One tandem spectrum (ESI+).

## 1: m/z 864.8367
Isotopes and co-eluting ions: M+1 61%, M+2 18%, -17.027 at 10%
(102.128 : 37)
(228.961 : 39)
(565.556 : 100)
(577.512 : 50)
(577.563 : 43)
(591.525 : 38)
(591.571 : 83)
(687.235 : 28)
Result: Ion formula C55H110NO5+; adduct and structure open. tR 13.2 min. CE 23.
Peak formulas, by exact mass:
- 591.571 C39H75O3+
- 565.556 C37H73O3+

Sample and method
Organism or sample type: Homo sapiens
Acquired on: Thermo Orbitrap Exploris 240
Sample: material: cultured fibroblast cells; time: 48 hours post infection; treatment: mock infection; strain: HFF-hTERT fibroblasts; infection status: Uninfected; chromatography: Reversed phase; Phenomenex Kinetex C18 (100 x 2.1mm,2.6um)
Project: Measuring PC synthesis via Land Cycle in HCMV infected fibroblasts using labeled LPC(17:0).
